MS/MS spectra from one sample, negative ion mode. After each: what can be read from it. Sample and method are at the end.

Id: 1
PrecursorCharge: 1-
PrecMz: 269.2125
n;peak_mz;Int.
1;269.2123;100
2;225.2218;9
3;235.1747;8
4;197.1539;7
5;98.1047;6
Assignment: The ion is C16H29O3-. Estimated probability 0.93. It comes off at 4.6 min. Energy setting: 25.
Peaks: 269.2123: precursor | 225.2218: C15H29O- (loss of CO2) | 197.1539: C12H21O2- (loss of C4H8O)
Chance of each structure for C16H30O3 [M-H]-: 3-oxopalmitic acid, CCCCCCCCCCCCCC(=O)CC(=O)O (0.14) | 4-keto palmitic acid, CCCCCCCCCCCCC(=O)CCC(=O)O (0.03) | none of these (0.83)

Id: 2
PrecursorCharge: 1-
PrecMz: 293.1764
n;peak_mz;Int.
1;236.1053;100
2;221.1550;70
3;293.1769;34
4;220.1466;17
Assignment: Likely formula C17H26O4 ([M-H]-, ion C17H25O4-). Estimated probability 0.99. It comes off at 4.7 min. Energy setting: 25.
Peaks: 293.1769: precursor | 236.1053: C13H16O4-• | 221.1550: C14H21O2- (loss of C3H4O2) | 220.1466: C14H20O2-•
Chance of each structure for C17H26O4 [M-H]-: CC(C)(C)C1=CC(O)(CCC(=O)O)C=C(C(C)(C)C)C1=O (0.37) | CCOC(=O)C1=CC(O)(C(C)(C)C)C(=O)C(C(C)(C)C)=C1 (0.04) | (3,5-ditert-butyl-4-hydroxyphenyl) 3-hydroxypropanoate, CC(C)(C)c1cc(OC(=O)CCO)cc(C(C)(C)C)c1O (0.04) | none of these (0.55)

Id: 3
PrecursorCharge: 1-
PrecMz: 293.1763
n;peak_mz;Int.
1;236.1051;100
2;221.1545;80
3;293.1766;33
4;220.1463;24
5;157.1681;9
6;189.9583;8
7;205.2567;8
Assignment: Likely formula C17H26O4 ([M-H]-, ion C17H25O4-). Estimated probability 0.98. It comes off at 4.8 min. Energy setting: 25.
Peaks: 293.1766: precursor | 236.1051: C13H16O4-• | 221.1545: C14H21O2- (loss of C3H4O2) | 220.1463: C14H20O2-•
Chance of each structure for C17H26O4 [M-H]-: CC(C)(C)C1=CC(O)(CCC(=O)O)C=C(C(C)(C)C)C1=O (0.36) | CCOC(=O)C1=CC(O)(C(C)(C)C)C(=O)C(C(C)(C)C)=C1 (0.04) | (3,5-ditert-butyl-4-hydroxyphenyl) 3-hydroxypropanoate, CC(C)(C)c1cc(OC(=O)CCO)cc(C(C)(C)C)c1O (0.04) | none of these (0.56)

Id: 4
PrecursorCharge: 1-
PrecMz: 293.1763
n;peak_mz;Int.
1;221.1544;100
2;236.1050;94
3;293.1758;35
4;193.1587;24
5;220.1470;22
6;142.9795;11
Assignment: Likely formula C17H26O4 ([M-H]-, ion C17H25O4-). Estimated probability 0.97. It comes off at 5.1 min. Energy setting: 25.
Peaks: 293.1758: precursor | 236.1050: C13H16O4-• | 221.1544: C14H21O2- (loss of C3H4O2) | 220.1470: C14H20O2-•
Chance of each structure for C17H26O4 [M-H]-: CC(C)(C)C1=CC(O)(CCC(=O)O)C=C(C(C)(C)C)C1=O (0.36) | CCOC(=O)C1=CC(O)(C(C)(C)C)C(=O)C(C(C)(C)C)=C1 (0.04) | (3,5-ditert-butyl-4-hydroxyphenyl) 3-hydroxypropanoate, CC(C)(C)c1cc(OC(=O)CCO)cc(C(C)(C)C)c1O (0.04) | none of these (0.56)

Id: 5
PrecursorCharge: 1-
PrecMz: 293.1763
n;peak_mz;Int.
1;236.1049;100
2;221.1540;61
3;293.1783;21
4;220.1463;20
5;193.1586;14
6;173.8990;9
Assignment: Likely formula C17H26O4 ([M-H]-, ion C17H25O4-). Estimated probability 0.99. It comes off at 5.2 min. Energy setting: 25.
Peaks: 293.1783: precursor | 236.1049: C13H16O4-• | 221.1540: C14H21O2- (loss of C3H4O2) | 220.1463: C14H20O2-•
Chance of each structure for C17H26O4 [M-H]-: CC(C)(C)C1=CC(O)(CCC(=O)O)C=C(C(C)(C)C)C1=O (0.05) | CCOC(=O)C1=CC(O)(C(C)(C)C)C(=O)C(C(C)(C)C)=C1 (0.04) | CCOC(=O)c1cc(O)c(C(C)(C)C)c(C(C)(C)C)c1O (in silico) (0.04) | none of these (0.87)

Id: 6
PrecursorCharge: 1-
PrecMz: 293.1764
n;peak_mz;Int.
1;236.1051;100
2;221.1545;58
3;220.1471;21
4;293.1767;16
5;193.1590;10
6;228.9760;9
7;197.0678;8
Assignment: Likely formula C17H26O4 ([M-H]-, ion C17H25O4-). Estimated probability 0.97. It comes off at 5.3 min. Energy setting: 25.
Peaks: 293.1767: precursor | 236.1051: C13H16O4-• | 221.1545: C14H21O2- (loss of C3H4O2) | 220.1471: C14H20O2-• | 193.1590: C13H21O-
Chance of each structure for C17H26O4 [M-H]-: CC(C)(C)C1=CC(O)(CCC(=O)O)C=C(C(C)(C)C)C1=O (0.36) | CCOC(=O)C1=CC(O)(C(C)(C)C)C(=O)C(C(C)(C)C)=C1 (0.04) | (3,5-ditert-butyl-4-hydroxyphenyl) 3-hydroxypropanoate, CC(C)(C)c1cc(OC(=O)CCO)cc(C(C)(C)C)c1O (0.04) | none of these (0.56)

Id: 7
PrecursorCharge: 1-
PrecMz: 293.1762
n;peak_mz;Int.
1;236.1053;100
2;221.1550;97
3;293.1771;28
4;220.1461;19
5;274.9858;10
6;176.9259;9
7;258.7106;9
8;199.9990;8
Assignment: Likely formula C17H26O4 ([M-H]-, ion C17H25O4-). Estimated probability 0.97. It comes off at 5.4 min. Energy setting: 25.
Peaks: 293.1771: precursor | 236.1053: C13H16O4-• | 221.1550: C14H21O2- (loss of C3H4O2) | 220.1461: C14H20O2-•
Chance of each structure for C17H26O4 [M-H]-: CC(C)(C)C1=CC(O)(CCC(=O)O)C=C(C(C)(C)C)C1=O (0.36) | CCOC(=O)C1=CC(O)(C(C)(C)C)C(=O)C(C(C)(C)C)=C1 (0.04) | (3,5-ditert-butyl-4-hydroxyphenyl) 3-hydroxypropanoate, CC(C)(C)c1cc(OC(=O)CCO)cc(C(C)(C)C)c1O (0.04) | none of these (0.56)

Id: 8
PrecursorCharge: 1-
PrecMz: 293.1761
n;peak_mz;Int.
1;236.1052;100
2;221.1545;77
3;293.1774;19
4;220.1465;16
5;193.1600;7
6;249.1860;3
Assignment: The ion is C17H25O4-. Estimated probability 1.00. It comes off at 5.6 min. Energy setting: 25.
Peaks: 293.1774: precursor | 236.1052: C13H16O4-• | 221.1545: C14H21O2- (loss of C3H4O2) | 220.1465: C14H20O2-• | 193.1600: C13H21O-

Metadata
Sample origin: Homo sapiens
Acquired on: Thermo Q Exactive Orbitrap
Run details: a blank or control run
Material: renal cancer cells
Genotype: control shRNA (shNC)
Strain: RCC4
Extract: methanol-chloroform lipid extraction
Medium: DMEM with 10% fetal bovine serum
Method: negative ion mode
Project: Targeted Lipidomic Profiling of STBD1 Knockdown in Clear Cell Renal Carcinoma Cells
